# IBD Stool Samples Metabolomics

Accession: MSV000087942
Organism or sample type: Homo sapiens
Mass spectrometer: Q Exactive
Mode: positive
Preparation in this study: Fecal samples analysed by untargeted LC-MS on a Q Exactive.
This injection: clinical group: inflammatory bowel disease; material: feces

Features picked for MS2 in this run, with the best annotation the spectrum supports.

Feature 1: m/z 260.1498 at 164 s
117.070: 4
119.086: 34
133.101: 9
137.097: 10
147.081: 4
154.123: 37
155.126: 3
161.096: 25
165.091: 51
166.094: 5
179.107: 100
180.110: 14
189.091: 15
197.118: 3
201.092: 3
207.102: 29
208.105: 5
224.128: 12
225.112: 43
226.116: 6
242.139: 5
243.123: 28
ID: Composition C12H22NO5+; not identified further.
Peak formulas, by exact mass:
  119.086 C9H11+ (loss of C3H11NO5)
  133.101 C10H13+ (loss of C2H9NO5)
  137.097 C9H13O+ (loss of C3H9NO4)
  154.123 C9H16NO+ (loss of C3H6O4)
  161.096 C11H13O+ (loss of CH9NO4)
  165.091 C10H13O2+ (loss of C2H9NO3)
  179.107 C11H15O2+ (loss of CH7NO3)
  189.091 C12H13O2+ (loss of H9NO3)
  207.102 C12H15O3+ (loss of 2 H2O + NH3)
  224.128 C12H18NO3+ (loss of 2 H2O)
  225.112 C12H17O4+ (loss of H2O + NH3)
  242.139 C12H20NO4+ (loss of H2O)
  243.123 C12H19O5+ (loss of NH3)

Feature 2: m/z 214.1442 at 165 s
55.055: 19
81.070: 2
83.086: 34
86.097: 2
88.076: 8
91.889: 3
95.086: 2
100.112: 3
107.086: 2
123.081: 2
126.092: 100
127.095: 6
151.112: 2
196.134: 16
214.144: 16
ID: Composition C11H20NO3+; not identified further.
Peak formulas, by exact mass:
  55.055 C4H7+ (loss of C7H13NO3)
  83.086 C6H11+ (loss of C5H9NO3)
  88.076 C4H10NO+ (loss of C7H10O2)
  126.092 C7H12NO+ (loss of C4H8O2)
  196.134 C11H18NO2+ (loss of H2O)
  214.144 C11H20NO3+ precursor

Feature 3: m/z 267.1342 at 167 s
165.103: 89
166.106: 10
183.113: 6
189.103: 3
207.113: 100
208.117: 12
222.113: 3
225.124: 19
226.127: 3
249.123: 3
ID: C13H19N2O4+; most likely C13H18N2O4 as [M+H]+. No structure assigned.
Peak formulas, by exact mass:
  165.103 C9H13N2O+ (loss of C4H6O3)
  183.113 C9H15N2O2+ (loss of C4H4O2)
  207.113 C11H15N2O2+ (loss of C2H4O2)
  225.124 C11H17N2O3+ (loss of C2H2O)

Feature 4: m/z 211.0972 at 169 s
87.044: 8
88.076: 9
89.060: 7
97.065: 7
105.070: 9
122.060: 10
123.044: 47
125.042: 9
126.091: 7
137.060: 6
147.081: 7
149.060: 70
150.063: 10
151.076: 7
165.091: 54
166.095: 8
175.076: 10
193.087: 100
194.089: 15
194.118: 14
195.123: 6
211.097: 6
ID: C11H15O4+; most likely C11H14O4 as [M+H]+. No structure assigned.
Peak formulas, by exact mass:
  87.044 C4H7O2+ (loss of C7H8O2)
  89.060 C4H9O2+ (loss of C7H6O2)
  97.065 C6H9O+ (loss of C5H6O3)
  105.070 C8H9+ (loss of C3H6O4)
  123.044 C7H7O2+ (loss of C4H8O2)
  137.060 C8H9O2+ (loss of C3H6O2)
  147.081 C10H11O+ (loss of CH2O2 + H2O)
  149.060 C9H9O2+ (loss of C2H6O2)
  151.076 C9H11O2+ (loss of C2H4O2)
  165.091 C10H13O2+ (loss of CH2O2)
  175.076 C11H11O2+ (loss of 2 H2O)
  193.087 C11H13O3+ (loss of H2O)
  211.097 C11H15O4+ precursor
Candidates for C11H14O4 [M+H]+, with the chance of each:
  O=C(O)CCCCc1cc(O)cc(O)c1, p=0.42
  5-34DiHydroxyPhenylValeric acid, O=C(O)CCCCc1ccc(O)c(O)c1, p=0.08
  none of these, p=0.50

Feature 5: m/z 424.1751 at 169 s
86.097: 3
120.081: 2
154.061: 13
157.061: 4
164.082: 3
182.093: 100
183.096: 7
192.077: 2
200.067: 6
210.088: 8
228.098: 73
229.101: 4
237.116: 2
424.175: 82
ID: No confident match or formula.

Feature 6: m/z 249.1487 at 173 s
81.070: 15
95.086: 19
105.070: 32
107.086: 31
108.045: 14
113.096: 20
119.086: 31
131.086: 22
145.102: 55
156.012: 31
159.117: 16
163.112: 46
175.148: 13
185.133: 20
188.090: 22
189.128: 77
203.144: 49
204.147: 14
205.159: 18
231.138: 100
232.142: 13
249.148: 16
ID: Composition C15H21O3+; not identified further.
Peak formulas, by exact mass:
  81.070 C6H9+ (loss of C9H12O3)
  95.086 C7H11+ (loss of C8H10O3)
  105.070 C8H9+ (loss of C7H12O3)
  107.086 C8H11+ (loss of C7H10O3)
  113.096 C7H13O+ (loss of C8H8O2)
  119.086 C9H11+ (loss of C6H10O3)
  131.086 C10H11+ (loss of C5H10O3)
  145.102 C11H13+ (loss of C4H8O3)
  159.117 C12H15+ (loss of C3H6O3)
  163.112 C11H15O+ (loss of C4H6O2)
  175.148 C13H19+ (loss of C2H2O3)
  185.133 C14H17+ (loss of CH2O2 + H2O)
  189.128 C13H17O+ (loss of C2H4O2)
  203.144 C14H19O+ (loss of CH2O2)
  205.159 C14H21O+ (loss of CO2)
  231.138 C15H19O2+ (loss of H2O)
  249.148 C15H21O3+ precursor

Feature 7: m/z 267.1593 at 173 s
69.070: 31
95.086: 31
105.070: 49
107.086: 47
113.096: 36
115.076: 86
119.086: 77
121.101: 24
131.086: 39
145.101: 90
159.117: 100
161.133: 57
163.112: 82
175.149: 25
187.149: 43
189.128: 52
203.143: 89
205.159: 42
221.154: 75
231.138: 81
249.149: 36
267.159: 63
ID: Composition C15H23O4+; not identified further.
Peak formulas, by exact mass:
  69.070 C5H9+ (loss of C10H14O4)
  95.086 C7H11+ (loss of C8H12O4)
  105.070 C8H9+ (loss of C7H14O4)
  107.086 C8H11+ (loss of C7H12O4)
  113.096 C7H13O+ (loss of C8H10O3)
  115.076 C6H11O2+ (loss of C9H12O2)
  119.086 C9H11+ (loss of C6H12O4)
  121.101 C9H13+ (loss of C6H10O4)
  131.086 C10H11+ (loss of C5H12O4)
  145.101 C11H13+ (loss of C4H10O4)
  159.117 C12H15+ (loss of C3H8O4)
  161.133 C12H17+ (loss of C3H6O4)
  163.112 C11H15O+ (loss of C4H8O3)
  175.149 C13H19+ (loss of C2H4O4)
  187.149 C14H19+ (loss of CH4O4)
  189.128 C13H17O+ (loss of C2H6O3)
  203.143 C14H19O+ (loss of CH2O2 + H2O)
  205.159 C14H21O+ (loss of CH2O3)
  221.154 C14H21O2+ (loss of CH2O2)
  231.138 C15H19O2+ (loss of 2 H2O)
  249.149 C15H21O3+ (loss of H2O)
  267.159 C15H23O4+ precursor

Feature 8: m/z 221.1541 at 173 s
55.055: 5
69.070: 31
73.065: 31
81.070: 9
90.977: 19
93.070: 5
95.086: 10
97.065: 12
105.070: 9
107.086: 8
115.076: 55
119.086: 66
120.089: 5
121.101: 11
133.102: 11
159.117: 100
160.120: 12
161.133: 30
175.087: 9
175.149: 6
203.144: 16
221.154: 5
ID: Composition C14H21O2+; not identified further.
Peak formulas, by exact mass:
  55.055 C4H7+ (loss of C10H14O2)
  69.070 C5H9+ (loss of C9H12O2)
  73.065 C4H9O+ (loss of C10H12O)
  81.070 C6H9+ (loss of C8H12O2)
  93.070 C7H9+ (loss of C7H12O2)
  95.086 C7H11+ (loss of C7H10O2)
  97.065 C6H9O+ (loss of C8H12O)
  105.070 C8H9+ (loss of C6H12O2)
  107.086 C8H11+ (loss of C6H10O2)
  115.076 C6H11O2+ (loss of C8H10)
  119.086 C9H11+ (loss of C5H10O2)
  121.101 C9H13+ (loss of C5H8O2)
  133.102 C10H13+ (loss of C4H8O2)
  159.117 C12H15+ (loss of C2H6O2)
  161.133 C12H17+ (loss of C2H4O2)
  175.149 C13H19+ (loss of CH2O2)
  203.144 C14H19O+ (loss of H2O)
  221.154 C14H21O2+ precursor

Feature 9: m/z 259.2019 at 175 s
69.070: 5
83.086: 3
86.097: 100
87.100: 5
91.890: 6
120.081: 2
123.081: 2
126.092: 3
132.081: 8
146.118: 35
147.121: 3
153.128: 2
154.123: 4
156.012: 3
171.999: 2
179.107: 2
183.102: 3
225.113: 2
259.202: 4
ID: C13H27N2O3+; most likely C13H26N2O3 as [M+H]+. No structure assigned. Class: Carboxylic acids and derivatives.
Peak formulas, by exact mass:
  69.070 C5H9+ (loss of C8H18N2O3)
  86.097 C5H12N+ (loss of C8H15NO3)
  132.081 C9H10N+ (loss of C4H17NO3)
  146.118 C7H16NO2+ (loss of C6H11NO)
  259.202 C13H27N2O3+ precursor

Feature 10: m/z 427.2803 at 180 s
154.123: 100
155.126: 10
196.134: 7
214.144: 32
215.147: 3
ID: Composition C22H39N2O6+; not identified further.
Peak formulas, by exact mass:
  154.123 C9H16NO+
  196.134 C11H18NO2+
  214.144 C11H20NO3+
Candidates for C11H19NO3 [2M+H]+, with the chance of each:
  2-[1-(acetamidomethyl)cyclohexyl]acetic acid, CC(=O)NCC1(CC(=O)O)CCCCC1, p=0.30
  none of these, p=0.70

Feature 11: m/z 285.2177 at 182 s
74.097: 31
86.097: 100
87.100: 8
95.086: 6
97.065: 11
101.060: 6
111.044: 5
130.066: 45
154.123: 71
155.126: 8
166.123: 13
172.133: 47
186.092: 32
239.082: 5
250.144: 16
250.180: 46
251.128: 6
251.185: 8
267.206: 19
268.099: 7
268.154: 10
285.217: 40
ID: C15H29N2O3+; most likely C15H28N2O3 as [M+H]+. No structure assigned. Class: Carboxylic acids and derivatives.
Peak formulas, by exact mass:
  74.097 C4H12N+
  86.097 C5H12N+ (loss of C10H17NO3)
  95.086 C7H11+ (loss of C8H18N2O3)
  97.065 C6H9O+ (loss of C9H20N2O2)
  101.060 C5H9O2+ (loss of C10H20N2O)
  111.044 C6H7O2+ (loss of C9H22N2O)
  130.066 C9H8N+ (loss of C6H21NO3)
  154.123 C9H16NO+ (loss of C6H13NO2)
  166.123 C10H16NO+ (loss of C5H13NO2)
  172.133 C9H18NO2+ (loss of C6H11NO)
  250.180 C15H24NO2+ (loss of H2O + NH3)
  267.206 C15H27N2O2+ (loss of H2O)
  285.217 C15H29N2O3+ precursor
Candidates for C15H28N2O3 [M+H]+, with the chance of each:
  CC(C)CC(N)C(=O)NCC1(CC(=O)O)CCCCC1, p=0.32
  none of these, p=0.68

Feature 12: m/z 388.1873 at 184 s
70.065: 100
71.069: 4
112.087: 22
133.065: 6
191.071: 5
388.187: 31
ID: Ion C20H26N3O5+; neutral C20H25N3O5, RDBE 10; structure open.
Peak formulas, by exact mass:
  70.065 C4H8N+
  112.087 C5H10N3+
  133.065 C9H9O+
  191.071 C11H11O3+ (loss of C9H15N3O2)
  388.187 C20H26N3O5+ precursor

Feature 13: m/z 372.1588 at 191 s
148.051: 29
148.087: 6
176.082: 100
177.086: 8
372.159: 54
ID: Trazodone, O=c1n(CCCN2CCN(c3cccc(Cl)c3)CC2)nc2ccccn12; C19H22ClN5O, [M+H]+. No standard was run. Class: Diazinanes.
Peak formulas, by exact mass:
  148.051 C7H6N3O+ (*Cn1nc2ccccn2c1=O)
  148.087 C8H10N3+
  176.082 C9H10N3O+ (*CCCn1nc2ccccn2c1=O)
  372.159 C19H23ClN5O+ precursor
Candidates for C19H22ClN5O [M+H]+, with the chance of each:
  Trazodone, O=c1n(CCCN2CCN(c3cccc(Cl)c3)CC2)nc2ccccn12, p=1.00
  none of these, p=0.00

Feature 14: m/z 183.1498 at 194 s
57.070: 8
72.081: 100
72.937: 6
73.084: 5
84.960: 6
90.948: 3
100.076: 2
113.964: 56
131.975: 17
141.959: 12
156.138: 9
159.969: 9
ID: C10H19N2O+; most likely C10H18N2O as [M+H]+. No structure assigned.
Peak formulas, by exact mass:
  57.070 C4H9+ (loss of C6H10N2O)
  72.081 C4H10N+ (loss of C6H9NO)
  156.138 C9H18NO+ (loss of HCN)

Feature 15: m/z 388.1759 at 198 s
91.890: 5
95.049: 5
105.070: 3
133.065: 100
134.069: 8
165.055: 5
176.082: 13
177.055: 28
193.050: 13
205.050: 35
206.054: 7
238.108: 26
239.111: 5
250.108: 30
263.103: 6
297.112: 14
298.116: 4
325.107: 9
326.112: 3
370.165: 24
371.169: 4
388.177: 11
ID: Best ion formula, uncertain: C21H26NO6+.
Peak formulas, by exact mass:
  95.049 C6H7O+
  133.065 C9H9O+
  165.055 C9H9O3+
  177.055 C10H9O3+
  193.050 C10H9O4+ (loss of C11H17NO2)
  205.050 C11H9O4+ (loss of C10H17NO2)
  238.108 C12H16NO4+ (loss of C9H10O2)
  250.108 C13H16NO4+ (loss of C8H10O2)
  297.112 C18H17O4+ (loss of C3H9NO2)
  325.107 C19H17O5+ (loss of C2H9NO)
  370.165 C21H24NO5+ (loss of H2O)
  388.177 C21H26NO6+ precursor

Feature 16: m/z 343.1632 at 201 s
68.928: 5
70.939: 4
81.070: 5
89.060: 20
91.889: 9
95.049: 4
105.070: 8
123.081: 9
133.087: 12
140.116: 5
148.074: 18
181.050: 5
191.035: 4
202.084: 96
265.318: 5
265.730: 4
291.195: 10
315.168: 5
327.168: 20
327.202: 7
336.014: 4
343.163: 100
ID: Composition C17H24N2NaO4+; not identified further.
Peak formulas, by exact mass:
  81.070 C6H9+
  95.049 C6H7O+
  105.070 C8H9+
  123.081 C8H11O+
  148.074 C7H11NNaO+ (loss of C10H13NO3)
  181.050 C9H9O4+ (loss of C8H15N2Na)
  191.035 C10H7O4+ (loss of C7H17N2Na)
  202.084 C10H13NNaO2+ (loss of C7H11NO2)
  315.168 C16H24N2NaO3+ (loss of CO)
  343.163 C17H24N2NaO4+ precursor

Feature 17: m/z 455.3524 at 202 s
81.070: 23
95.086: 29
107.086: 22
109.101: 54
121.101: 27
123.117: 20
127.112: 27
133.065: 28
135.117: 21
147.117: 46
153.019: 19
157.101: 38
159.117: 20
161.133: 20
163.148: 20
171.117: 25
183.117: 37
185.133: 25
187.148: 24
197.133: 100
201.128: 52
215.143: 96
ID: Composition C30H47O3+; not identified further.
Peak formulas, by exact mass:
  81.070 C6H9+
  95.086 C7H11+
  107.086 C8H11+
  109.101 C8H13+
  121.101 C9H13+
  123.117 C9H15+
  127.112 C8H15O+
  133.065 C9H9O+
  135.117 C10H15+
  147.117 C11H15+
  157.101 C12H13+
  159.117 C12H15+
  161.133 C12H17+
  163.148 C12H19+
  171.117 C13H15+
  183.117 C14H15+
  185.133 C14H17+
  187.148 C14H19+
  197.133 C15H17+
  201.128 C14H17O+
  215.143 C15H19O+

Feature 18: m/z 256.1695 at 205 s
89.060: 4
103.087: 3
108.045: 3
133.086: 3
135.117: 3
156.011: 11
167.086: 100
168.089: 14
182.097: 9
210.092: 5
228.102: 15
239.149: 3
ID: Composition C17H22NO+; not identified further. Class: Benzene and substituted derivatives.
Peak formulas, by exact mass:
  167.086 C13H11+ (loss of C4H11NO)
  182.097 C13H12N+ (loss of C4H10O)

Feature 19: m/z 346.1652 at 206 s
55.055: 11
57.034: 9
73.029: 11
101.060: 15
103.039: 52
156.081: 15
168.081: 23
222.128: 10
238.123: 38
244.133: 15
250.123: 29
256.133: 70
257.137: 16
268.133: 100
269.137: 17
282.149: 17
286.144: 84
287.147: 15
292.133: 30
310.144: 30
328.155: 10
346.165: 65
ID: C19H24NO5+; most likely C19H23NO5 as [M+H]+. No structure assigned.
Peak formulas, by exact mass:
  55.055 C4H7+
  57.034 C3H5O+
  73.029 C3H5O2+
  101.060 C5H9O2+
  103.039 C4H7O3+
  156.081 C11H10N+ (loss of C8H14O5)
  168.081 C12H10N+ (loss of C7H14O5)
  222.128 C16H16N+ (loss of C3H8O5)
  238.123 C16H16NO+ (loss of C3H8O4)
  244.133 C15H18NO2+ (loss of C4H6O3)
  250.123 C17H16NO+ (loss of C2H8O4)
  256.133 C16H18NO2+ (loss of C3H6O3)
  268.133 C17H18NO2+ (loss of C2H6O3)
  282.149 C18H20NO2+ (loss of CH2O2 + H2O)
  286.144 C17H20NO3+ (loss of C2H4O2)
  292.133 C19H18NO2+ (loss of 3 H2O)
  310.144 C19H20NO3+ (loss of 2 H2O)
  328.155 C19H22NO4+ (loss of H2O)
  346.165 C19H24NO5+ precursor

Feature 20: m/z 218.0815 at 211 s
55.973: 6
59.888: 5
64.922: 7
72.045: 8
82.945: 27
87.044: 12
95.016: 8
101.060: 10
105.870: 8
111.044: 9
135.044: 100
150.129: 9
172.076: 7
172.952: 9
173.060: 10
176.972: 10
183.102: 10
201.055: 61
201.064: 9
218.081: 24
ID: Composition C12H12NO3+; not identified further.
Peak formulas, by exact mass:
  72.045 C3H6NO+ (loss of C9H6O2)
  87.044 C4H7O2+ (loss of C8H5NO)
  111.044 C6H7O2+ (loss of C6H5NO)
  135.044 C8H7O2+ (loss of C4H5NO)
  172.076 C11H10NO+ (loss of CH2O2)
  173.060 C11H9O2+ (loss of CH3NO)
  201.055 C12H9O3+ (loss of NH3)
  218.081 C12H12NO3+ precursor

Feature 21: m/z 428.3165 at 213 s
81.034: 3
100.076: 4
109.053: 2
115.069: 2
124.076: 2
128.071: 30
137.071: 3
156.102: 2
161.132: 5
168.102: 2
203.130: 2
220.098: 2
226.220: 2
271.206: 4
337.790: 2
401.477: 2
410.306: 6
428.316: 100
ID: Composition C27H42NO3+; not identified further.
Peak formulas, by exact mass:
  81.034 C5H5O+
  100.076 C5H10NO+
  124.076 C7H10NO+
  128.071 C6H10NO2+
  156.102 C8H14NO2+
  161.132 C12H17+
  168.102 C9H14NO2+
  220.098 C12H14NO3+
  271.206 C19H27O+ (loss of C8H15NO2)
  410.306 C27H40NO2+ (loss of H2O)
  428.316 C27H42NO3+ precursor

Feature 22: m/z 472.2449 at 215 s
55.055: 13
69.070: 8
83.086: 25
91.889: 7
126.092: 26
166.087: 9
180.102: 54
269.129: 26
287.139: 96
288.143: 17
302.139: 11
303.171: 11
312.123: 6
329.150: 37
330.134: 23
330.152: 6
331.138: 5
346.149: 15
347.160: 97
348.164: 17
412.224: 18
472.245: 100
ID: C25H34N3O6+; most likely C25H33N3O6 as [M+H]+. No structure assigned. Class: Tetrapyrroles and derivatives.
Peak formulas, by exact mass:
  55.055 C4H7+
  69.070 C5H9+
  83.086 C6H11+
  126.092 C7H12NO+
  166.087 C9H12NO2+
  180.102 C10H14NO2+
  269.129 C16H17N2O2+
  287.139 C16H19N2O3+ (loss of C9H15NO3)
  302.139 C17H20NO4+ (loss of C8H14N2O2)
  303.171 C17H23N2O3+ (loss of C8H11NO3)
  312.123 C18H18NO4+ (loss of C7H16N2O2)
  329.150 C18H21N2O4+ (loss of C7H13NO2)
  330.134 C18H20NO5+ (loss of C7H14N2O)
  347.160 C18H23N2O5+ (loss of C7H11NO)
  412.224 C23H30N3O4+ (loss of C2H4O2)
  472.245 C25H34N3O6+ precursor

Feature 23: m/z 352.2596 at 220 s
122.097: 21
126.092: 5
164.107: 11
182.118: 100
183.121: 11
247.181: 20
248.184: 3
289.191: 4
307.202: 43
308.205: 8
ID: Best ion formula, uncertain: C19H34N3O3+.
Peak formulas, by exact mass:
  122.097 C8H12N+
  126.092 C7H12NO+
  164.107 C10H14NO+ (loss of C9H20N2O2)
  182.118 C10H16NO2+ (loss of C9H18N2O)
  247.181 C15H23N2O+ (loss of C4H11NO2)
  289.191 C17H25N2O2+ (loss of C2H9NO)
  307.202 C17H27N2O3+ (loss of C2H7N)

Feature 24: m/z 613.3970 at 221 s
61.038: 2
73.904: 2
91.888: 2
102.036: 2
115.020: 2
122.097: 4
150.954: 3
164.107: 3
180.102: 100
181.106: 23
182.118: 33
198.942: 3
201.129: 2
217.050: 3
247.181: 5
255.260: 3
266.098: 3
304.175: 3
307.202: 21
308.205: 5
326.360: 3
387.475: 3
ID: No confident match or formula.

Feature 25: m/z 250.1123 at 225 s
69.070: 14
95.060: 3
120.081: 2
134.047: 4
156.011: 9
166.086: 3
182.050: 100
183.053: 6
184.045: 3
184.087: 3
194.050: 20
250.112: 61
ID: Composition C11H16N5S+; not identified further.
Peak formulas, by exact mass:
  69.070 C5H9+ (loss of C6H7N5S)
  182.050 C6H8N5S+ (loss of C5H8)
  194.050 C7H8N5S+ (loss of C4H8)
  250.112 C11H16N5S+ precursor
